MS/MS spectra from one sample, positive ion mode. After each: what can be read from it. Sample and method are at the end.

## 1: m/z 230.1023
100.0756/1.000 C5H10NO+,
112.8957/0.074,
114.0662/0.028,
114.0913/0.093 C6H12NO+,
114.8930/0.047,
118.0861/0.135 C5H12NO2+,
166.0861/0.032,
212.0905/0.025,
213.1597/0.050,
230.1022/0.061 C10H16NO5+ (precursor)
Annotation: Best ion formula, uncertain: C10H16NO5+. Retention 0.3 min.

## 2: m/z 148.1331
60.0812/0.106 C3H10N+ (C4H8O2 lost),
84.0445/0.126,
84.0809/0.405 C5H10N+ (C2H8O2 lost),
85.0842/0.046,
87.0441/0.054,
88.0474/0.059,
102.0550/0.040,
130.0499/0.030,
130.0863/0.188,
148.1332/1.000 C7H18NO2+ (precursor)
Annotation: The ion is C7H18NO2+. Retention 0.3 min.
Ranked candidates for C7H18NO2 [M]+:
2,2-dimethoxyethyl(trimethyl)azanium, COC(C[N+](C)(C)C)OC (0.10)
2,4-dihydroxybutyl(trimethyl)azanium, C[N+](C)(C)CC(O)CCO (0.09)
2-(2-hydroxyethoxy)ethyl-trimethylazanium, C[N+](C)(C)CCOCCO (0.05)
CC(O)C(O)C[N+](C)(C)C (in silico) (0.04)
other (0.72)

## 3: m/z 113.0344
56.9652/0.045,
68.0498/0.031,
70.0290/0.339 C3H4NO+ (HNCO lost),
70.0654/0.089,
72.9373/0.029,
95.0239/0.030 C4H3N2O+ (H2O lost),
95.0603/0.227,
96.0079/0.219 C4H2NO2+ (NH3 lost),
110.0180/0.041,
113.0345/1.000 C4H5N2O2+ (precursor)
Annotation: Likely formula C4H4N2O2 ([M+H]+, ion C4H5N2O2+). Retention 0.4 min.
Ranked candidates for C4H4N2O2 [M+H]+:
Uracil, O=c1cc[nH]c(=O)[nH]1 (0.35)
4-iminooxazin-3-one, N=c1cco[nH]c1=O (0.05)
other (0.60)

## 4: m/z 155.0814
56.9652/0.224,
58.0656/0.238 C3H8N+ (C4H3NO2 lost),
70.0654/0.493 C4H8N+ (C3H3NO2 lost),
95.0603/0.694 C5H7N2+ (C2H4O2 lost),
107.0603/0.291 C6H7N2+ (CH4O2 lost),
108.0683/0.231 C6H8N2+•,
112.0869/0.417,
127.0502/0.850 C5H7N2O2+ (C2H4 lost),
137.0709/1.000 C7H9N2O+ (H2O lost),
155.0814/0.788 C7H11N2O2+ (precursor)
Annotation: Likely formula C7H10N2O2 ([M+H]+, ion C7H11N2O2+). Retention 0.4 min.

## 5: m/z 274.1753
84.0809/0.136 C5H10N+,
86.0965/0.280 C5H12N+,
128.1069/0.405 C7H14NO+,
145.1335/1.000 C7H17N2O+,
152.1070/0.097 C9H14NO+,
159.0278/0.344,
169.1335/0.105 C9H17N2O+,
211.1440/0.327 C11H19N2O2+ (CH5NO2 lost),
257.1490/0.161 C12H21N2O4+ (NH3 lost),
274.1754/0.219 C12H24N3O4+ (precursor)
Annotation: Likely formula C12H23N3O4 ([M+H]+, ion C12H24N3O4+). Retention 0.4 min.
Ranked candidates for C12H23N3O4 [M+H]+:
CC(=O)NCCCCCNC(=O)CCC(N)C(=O)O (in silico) (0.17)
other (0.83)

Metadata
Organism: Homo sapiens
Mass spectrometer: Q Exactive
Study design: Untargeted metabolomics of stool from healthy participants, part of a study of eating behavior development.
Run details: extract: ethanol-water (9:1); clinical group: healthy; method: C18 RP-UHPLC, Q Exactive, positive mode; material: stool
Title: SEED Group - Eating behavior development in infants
Keywords: Metabolomics
